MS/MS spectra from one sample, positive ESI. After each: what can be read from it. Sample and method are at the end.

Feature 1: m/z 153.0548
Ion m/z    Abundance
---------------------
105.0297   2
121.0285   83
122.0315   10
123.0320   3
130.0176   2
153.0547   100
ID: Ion formula C8H9O3+; adduct and structure open. Possibly formed in the source. Estimated probability 1.00. Elutes at 2.5 min.
Fragment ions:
153.0547 precursor
121.0285 C7H5O2+ (loss of CH4O)

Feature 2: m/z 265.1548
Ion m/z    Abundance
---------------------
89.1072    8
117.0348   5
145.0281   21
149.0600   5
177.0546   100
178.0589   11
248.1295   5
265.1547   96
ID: [M+H]+ of Feruloylputrescine (C14H20N2O3); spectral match. COc1cc(C=CC(=O)NCCCCN)ccc1O. Compound class: Cinnamic acids and derivatives. Elutes at 1.4 min.
Fragment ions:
265.1547 precursor
248.1295 C14H18NO3+ (loss of NH3)
177.0546 C10H9O3+ feruloyl acylium
149.0600 C9H9O2+ (piece *C=Cc1ccc(O)c(OC)c1)
145.0281 C9H5O2+
89.1072 C4H13N2+ (piece *NCCCCN)

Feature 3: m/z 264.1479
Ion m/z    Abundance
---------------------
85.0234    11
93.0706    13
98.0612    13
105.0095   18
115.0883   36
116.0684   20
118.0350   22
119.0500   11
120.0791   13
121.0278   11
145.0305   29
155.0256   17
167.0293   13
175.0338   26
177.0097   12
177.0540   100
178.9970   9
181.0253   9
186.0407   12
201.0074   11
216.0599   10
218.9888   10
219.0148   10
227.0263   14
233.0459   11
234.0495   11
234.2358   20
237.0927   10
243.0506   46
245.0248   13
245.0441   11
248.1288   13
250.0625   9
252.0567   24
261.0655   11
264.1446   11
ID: Not annotated. Elutes at 1.8 min.

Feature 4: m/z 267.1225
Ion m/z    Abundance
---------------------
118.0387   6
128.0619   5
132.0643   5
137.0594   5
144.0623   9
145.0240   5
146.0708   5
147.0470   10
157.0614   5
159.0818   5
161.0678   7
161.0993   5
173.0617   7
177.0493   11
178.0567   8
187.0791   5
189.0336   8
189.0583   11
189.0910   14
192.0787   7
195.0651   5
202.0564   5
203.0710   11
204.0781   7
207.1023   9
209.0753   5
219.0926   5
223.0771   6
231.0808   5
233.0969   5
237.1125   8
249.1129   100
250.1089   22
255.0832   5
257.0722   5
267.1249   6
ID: Ion formula C14H19O5+; adduct and structure open. Estimated probability 0.97. Elutes at 2.2 min.
Fragment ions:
267.1249 precursor
249.1129 C14H17O4+ (loss of H2O)
237.1125 C13H17O4+ (loss of CH2O)
207.1023 C12H15O3+ (loss of C2H4O2)
203.0710 C12H11O3+ (loss of C2H8O2)
195.0651 C10H11O4+ (loss of C4H8O)
189.0910 C12H13O2+ (loss of C2H6O3)
137.0594 C8H9O2+

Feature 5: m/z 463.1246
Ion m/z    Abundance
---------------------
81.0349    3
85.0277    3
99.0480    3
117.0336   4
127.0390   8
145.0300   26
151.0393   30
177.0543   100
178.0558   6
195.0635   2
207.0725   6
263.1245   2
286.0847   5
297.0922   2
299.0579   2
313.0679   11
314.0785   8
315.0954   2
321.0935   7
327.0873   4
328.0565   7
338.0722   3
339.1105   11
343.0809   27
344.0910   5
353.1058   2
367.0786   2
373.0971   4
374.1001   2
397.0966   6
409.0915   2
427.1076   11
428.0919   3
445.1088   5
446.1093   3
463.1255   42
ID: Ion formula C22H23O11+; adduct and structure open. Estimated probability 1.00. Elutes at 2.5 min.
Fragment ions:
463.1255 precursor
343.0809 C18H15O7+
177.0543 C10H9O3+
151.0393 C8H7O3+
127.0390 C6H7O3+
117.0336 C8H5O+

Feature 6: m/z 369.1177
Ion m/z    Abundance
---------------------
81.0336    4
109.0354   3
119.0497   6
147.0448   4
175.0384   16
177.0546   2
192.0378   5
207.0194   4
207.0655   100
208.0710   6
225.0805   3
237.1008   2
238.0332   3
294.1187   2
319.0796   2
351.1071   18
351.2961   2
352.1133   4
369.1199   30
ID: Ion formula C17H21O9+; adduct and structure open. Estimated probability 1.00. Elutes at 2.6 min.
Fragment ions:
369.1199 precursor
351.1071 C17H19O8+ (loss of H2O)
207.0655 C11H11O4+
175.0384 C10H7O3+
147.0448 C9H7O2+
119.0497 C8H7O+

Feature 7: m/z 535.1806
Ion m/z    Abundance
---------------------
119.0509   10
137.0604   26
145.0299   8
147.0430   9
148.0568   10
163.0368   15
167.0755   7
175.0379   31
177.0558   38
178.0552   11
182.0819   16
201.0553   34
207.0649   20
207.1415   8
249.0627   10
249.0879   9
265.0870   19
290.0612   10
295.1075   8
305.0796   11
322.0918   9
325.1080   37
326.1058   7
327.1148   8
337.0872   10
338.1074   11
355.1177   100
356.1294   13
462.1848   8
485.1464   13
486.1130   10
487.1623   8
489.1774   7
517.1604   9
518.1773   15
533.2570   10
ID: Ion formula C26H31O12+; adduct and structure open. Estimated probability 0.93. Elutes at 2.1 min.
Fragment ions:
518.1773 C26H30O11+•
489.1774 C25H29O10+ (loss of CH2O2)
487.1623 C25H27O10+ (loss of CH4O2)
485.1464 C25H25O10+ (loss of CH6O2)
355.1177 C20H19O6+
325.1080 C19H17O5+
265.0870 C17H13O3+
207.0649 C11H11O4+
201.0553 C12H9O3+
137.0604 C8H9O2+

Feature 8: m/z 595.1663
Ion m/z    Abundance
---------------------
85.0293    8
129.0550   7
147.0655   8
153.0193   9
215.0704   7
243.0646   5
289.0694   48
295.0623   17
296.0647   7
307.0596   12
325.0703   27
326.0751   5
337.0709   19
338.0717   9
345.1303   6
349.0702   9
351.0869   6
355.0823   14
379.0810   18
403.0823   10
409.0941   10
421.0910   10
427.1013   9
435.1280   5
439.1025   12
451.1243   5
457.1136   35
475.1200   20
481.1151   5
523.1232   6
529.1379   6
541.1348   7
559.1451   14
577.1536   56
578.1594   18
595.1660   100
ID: Ion formula C27H31O15+; adduct and structure open. Estimated probability 1.00. Elutes at 1.9 min.
Fragment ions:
595.1660 precursor
577.1536 C27H29O14+ (loss of H2O)
559.1451 C27H27O13+ (loss of 2 H2O)
541.1348 C27H25O12+ (loss of 3 H2O)
523.1232 C27H23O11+ (loss of H8O4)
481.1151 C25H21O10+
457.1136 C23H21O10+
451.1243 C21H23O11+
435.1280 C21H23O10+
427.1013 C22H19O9+
355.0823 C19H15O7+
351.0869 C20H15O6+
337.0709 C19H13O6+
325.0703 C18H13O6+
307.0596 C18H11O5+
243.0646 C14H11O4+
215.0704 C13H11O3+
153.0193 C7H5O4+
147.0655 C6H11O4+
129.0550 C6H9O3+
85.0293 C4H5O2+

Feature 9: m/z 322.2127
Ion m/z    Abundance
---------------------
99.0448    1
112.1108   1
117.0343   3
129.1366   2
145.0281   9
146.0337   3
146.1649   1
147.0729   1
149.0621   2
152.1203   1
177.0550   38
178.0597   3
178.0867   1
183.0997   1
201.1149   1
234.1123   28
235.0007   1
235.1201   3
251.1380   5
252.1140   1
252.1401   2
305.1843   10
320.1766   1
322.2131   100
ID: C17H28N3O3+; most likely C17H27N3O3 as [M+H]+. No structure assigned. Likely class: Phenols. Estimated probability 0.97. Elutes at 1.3 min.
Fragment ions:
322.2131 precursor
234.1123 C13H16NO3+ (loss of C4H12N2)
177.0550 C10H9O3+
145.0281 C9H5O2+
117.0343 C8H5O+
Candidates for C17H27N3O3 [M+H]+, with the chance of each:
COc1cc(C=CC(=O)NCCCNCCCCN)ccc1O (in silico) (0.18)
COc1cc(C=CC(=O)NCCCCNCCCN)ccc1O (0.15)
none of these (0.67)

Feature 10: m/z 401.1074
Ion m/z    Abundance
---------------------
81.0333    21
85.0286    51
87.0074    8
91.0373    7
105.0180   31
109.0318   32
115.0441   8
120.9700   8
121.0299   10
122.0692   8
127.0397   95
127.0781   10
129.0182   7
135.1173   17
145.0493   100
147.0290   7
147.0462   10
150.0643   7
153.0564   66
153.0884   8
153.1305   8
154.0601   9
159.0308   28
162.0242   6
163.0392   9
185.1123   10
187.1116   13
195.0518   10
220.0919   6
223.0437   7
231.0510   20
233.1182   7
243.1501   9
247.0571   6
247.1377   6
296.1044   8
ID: C17H21O11+; most likely C17H20O11 as [M+H]+. No structure assigned. Estimated probability 0.95. Elutes at 2.5 min.
Fragment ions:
233.1182 C14H17O3+
231.0510 C9H11O7+
187.1116 C13H15O+
163.0392 C9H7O3+
147.0290 C5H7O5+
145.0493 C6H9O4+
135.1173 C10H15+
129.0182 C5H5O4+
127.0397 C6H7O3+
105.0180 C3H5O4+
87.0074 C3H3O3+
85.0286 C4H5O2+
81.0333 C5H5O+
Candidates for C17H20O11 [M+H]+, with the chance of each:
COC(=O)c1ccccc1OC1OC(COC(=O)CC(=O)O)C(O)C(O)C1O (in silico) (0.18)
none of these (0.82)

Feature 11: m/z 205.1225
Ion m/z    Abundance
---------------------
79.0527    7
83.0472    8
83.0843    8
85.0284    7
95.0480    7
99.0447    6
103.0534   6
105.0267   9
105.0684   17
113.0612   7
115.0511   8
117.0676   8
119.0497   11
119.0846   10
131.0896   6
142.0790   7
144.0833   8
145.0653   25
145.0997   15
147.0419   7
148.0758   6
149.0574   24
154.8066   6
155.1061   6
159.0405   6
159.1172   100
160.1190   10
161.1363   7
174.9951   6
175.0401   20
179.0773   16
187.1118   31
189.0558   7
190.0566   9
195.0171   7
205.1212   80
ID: Ion formula C13H17O2+; adduct and structure open. Estimated probability 1.00. Elutes at 1.9 min.
Fragment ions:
205.1212 precursor
187.1118 C13H15O+ (loss of H2O)
159.1172 C12H15+ (loss of CH2O2)
155.1061 C9H15O2+ (loss of C4H2)
145.0653 C10H9O+ (loss of C3H8O)
119.0497 C8H7O+ (loss of C5H10O)
103.0534 C8H7+
99.0447 C5H7O2+
85.0284 C4H5O2+
Candidates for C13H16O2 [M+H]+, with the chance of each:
1-butyl-1,4-dihydroisochromen-3-one, CCCCC1OC(=O)Cc2ccccc21 (0.14)
4,5a,6,9,9a,9b-hexahydro-1H-dibenzofuran-4a-carbaldehyde, O=CC12CC=CCC1C1CC=CCC1O2 (0.05)
none of these (0.81)

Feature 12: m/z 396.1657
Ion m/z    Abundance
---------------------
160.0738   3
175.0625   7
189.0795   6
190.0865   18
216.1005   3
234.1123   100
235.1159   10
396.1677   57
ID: C19H26NO8+; most likely C19H25NO8 as [M+H]+. No structure assigned. Estimated probability 0.90. Elutes at 1.3 min.
Fragment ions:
396.1677 precursor
234.1123 C13H16NO3+
190.0865 C11H12NO2+
Candidates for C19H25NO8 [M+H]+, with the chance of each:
CC(O)Cc1cc(=O)c2cc(OC3OC(CO)C(O)C(O)C3O)ccc2n1C (in silico) (0.12)
none of these (0.88)

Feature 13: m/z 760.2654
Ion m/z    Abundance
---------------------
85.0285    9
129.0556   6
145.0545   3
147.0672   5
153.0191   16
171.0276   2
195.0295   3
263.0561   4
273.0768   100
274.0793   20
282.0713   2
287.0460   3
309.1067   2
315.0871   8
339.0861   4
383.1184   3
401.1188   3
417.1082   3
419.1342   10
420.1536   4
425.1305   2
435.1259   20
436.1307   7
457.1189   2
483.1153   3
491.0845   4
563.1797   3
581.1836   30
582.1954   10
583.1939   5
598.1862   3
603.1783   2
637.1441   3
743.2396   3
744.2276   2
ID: C33H46NO19+; most likely C33H42O19 as [M+NH4]+. No structure assigned. Likely class: Flavonoids. Estimated probability 0.97. Elutes at 2.0 min.
Fragment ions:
419.1342 C21H23O9+
339.0861 C19H15O6+
315.0871 C17H15O6+
273.0768 C15H13O5+
153.0191 C7H5O4+
129.0556 C6H9O3+
85.0285 C4H5O2+
Candidates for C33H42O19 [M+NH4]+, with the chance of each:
CC1OC(OCC2OC(Oc3cc(O)c4c(c3)OC(c3ccc(OC5OC(CO)C(O)C(O)C5O)cc3)CC4=O)C(O)C(O)C2O)C(O)C(O)C1O (0.16)
CC1OC(OC2C(Oc3cc(O)c4c(c3)OC(c3ccc(O)cc3)CC4=O)OC(CO)C(O)C2O)C(O)C(O)C1OC1OC(CO)C(O)C(O)C1O (0.11)
CC1OC(OC2C(Oc3cc(O)c4c(c3)OC(c3ccc(OC5OC(CO)C(O)C(O)C5O)cc3)CC4=O)OC(CO)C(O)C2O)C(O)C(O)C1O (0.09)
none of these (0.64)

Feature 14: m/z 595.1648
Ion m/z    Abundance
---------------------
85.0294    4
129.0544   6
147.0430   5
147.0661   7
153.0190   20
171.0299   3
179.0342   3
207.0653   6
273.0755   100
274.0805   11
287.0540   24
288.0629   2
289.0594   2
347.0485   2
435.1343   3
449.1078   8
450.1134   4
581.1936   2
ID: Ion formula C27H31O15+; adduct and structure open. Likely class: Flavonoids. Estimated probability 1.00. Elutes at 2.7 min.
Fragment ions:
449.1078 C21H21O11+
287.0540 C15H11O6+
273.0755 C15H13O5+
207.0653 C11H11O4+
153.0190 C7H5O4+
147.0661 C6H11O4+
129.0544 C6H9O3+
85.0294 C4H5O2+

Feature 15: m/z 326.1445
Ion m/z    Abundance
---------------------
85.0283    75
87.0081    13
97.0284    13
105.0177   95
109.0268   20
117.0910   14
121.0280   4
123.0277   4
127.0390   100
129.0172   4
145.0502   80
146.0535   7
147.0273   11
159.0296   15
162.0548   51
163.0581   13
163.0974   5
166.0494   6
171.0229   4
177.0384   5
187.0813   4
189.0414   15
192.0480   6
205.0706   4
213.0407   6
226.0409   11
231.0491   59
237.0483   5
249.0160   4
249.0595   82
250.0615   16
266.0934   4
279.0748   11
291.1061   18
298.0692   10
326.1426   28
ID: Ion formula C12H24NO9+; adduct and structure open. Likely class: Organooxygen compounds. Estimated probability 0.99. Elutes at 1.4 min.
Fragment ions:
326.1426 precursor
231.0491 C9H11O7+ (loss of C3H13NO2)
205.0706 C8H13O6+
166.0494 C8H8NO3+
163.0974 C7H15O4+
162.0548 C9H8NO2+
159.0296 C6H7O5+
145.0502 C6H9O4+
127.0390 C6H7O3+
121.0280 C7H5O2+
117.0910 C6H13O2+
105.0177 C3H5O4+
97.0284 C5H5O2+
87.0081 C3H3O3+
85.0283 C4H5O2+

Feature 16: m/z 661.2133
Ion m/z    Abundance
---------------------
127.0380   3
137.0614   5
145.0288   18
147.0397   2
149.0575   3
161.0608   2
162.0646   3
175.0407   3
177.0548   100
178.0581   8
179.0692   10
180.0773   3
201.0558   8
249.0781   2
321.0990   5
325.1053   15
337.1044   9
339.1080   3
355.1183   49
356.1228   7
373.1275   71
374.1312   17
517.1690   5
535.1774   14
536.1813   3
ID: Ion formula C32H37O15+; adduct and structure open. Estimated probability 0.98. Elutes at 2.6 min.
Fragment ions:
517.1690 C26H29O11+
373.1275 C20H21O7+
355.1183 C20H19O6+
201.0558 C12H9O3+
177.0548 C10H9O3+
145.0288 C9H5O2+

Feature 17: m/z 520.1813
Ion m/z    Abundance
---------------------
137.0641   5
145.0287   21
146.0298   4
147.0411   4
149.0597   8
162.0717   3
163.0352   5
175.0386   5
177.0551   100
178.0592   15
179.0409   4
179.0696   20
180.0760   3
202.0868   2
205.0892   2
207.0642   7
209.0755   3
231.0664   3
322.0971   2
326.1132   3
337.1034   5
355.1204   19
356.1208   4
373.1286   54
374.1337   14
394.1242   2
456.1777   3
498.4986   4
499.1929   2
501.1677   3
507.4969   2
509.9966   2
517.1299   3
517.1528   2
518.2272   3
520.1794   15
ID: C25H30NO11+; most likely C25H29NO11 as [M+H]+. No structure assigned. Likely class: Carboxylic acids and derivatives. Estimated probability 0.95. Elutes at 2.1 min.
Fragment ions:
520.1794 precursor
373.1286 C20H21O7+
355.1204 C23H17NO3+•
179.0696 C10H11O3+
177.0551 C10H9O3+
175.0386 C10H7O3+
149.0597 C9H9O2+
145.0287 C9H5O2+
Candidates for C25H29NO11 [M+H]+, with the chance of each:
COc1cc(C(O)C(CO)Oc2ccc(C=CC(=O)NC(CCC(=O)O)C(=O)O)cc2OC)ccc1O (in silico) (0.21)
none of these (0.79)

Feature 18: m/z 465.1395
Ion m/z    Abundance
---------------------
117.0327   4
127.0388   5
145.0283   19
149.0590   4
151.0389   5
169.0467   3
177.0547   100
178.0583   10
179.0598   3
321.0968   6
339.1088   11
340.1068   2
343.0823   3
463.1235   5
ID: C22H25O11+; most likely C22H24O11 as [M+H]+. No structure assigned. Likely class: Cinnamic acids and derivatives. Estimated probability 0.99. Elutes at 2.5 min.
Fragment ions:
339.1088 C16H19O8+
321.0968 C16H17O7+
177.0547 C10H9O3+
151.0389 C8H7O3+
145.0283 C9H5O2+
127.0388 C6H7O3+
Candidates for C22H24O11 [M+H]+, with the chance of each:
COc1cc(C=CC(=O)OCC2OC(Oc3c(C)occc3=O)C(O)C(O)C2O)ccc1O (0.49)
none of these (0.51)

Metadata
Sample origin: Citrus sinensis
MS platform: maXis 4G
Study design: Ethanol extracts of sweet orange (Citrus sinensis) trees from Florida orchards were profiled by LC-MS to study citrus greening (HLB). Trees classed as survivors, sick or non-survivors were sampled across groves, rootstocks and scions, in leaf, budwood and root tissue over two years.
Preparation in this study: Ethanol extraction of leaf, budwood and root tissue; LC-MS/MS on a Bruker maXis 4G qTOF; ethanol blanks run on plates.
Setting: orchard grove
Genotype: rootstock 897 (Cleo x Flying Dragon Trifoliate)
Disease rating: 4
Extract: ethanol
Health: Sick
Material: Budwood
Strain: Ruby Red scion
Dataset: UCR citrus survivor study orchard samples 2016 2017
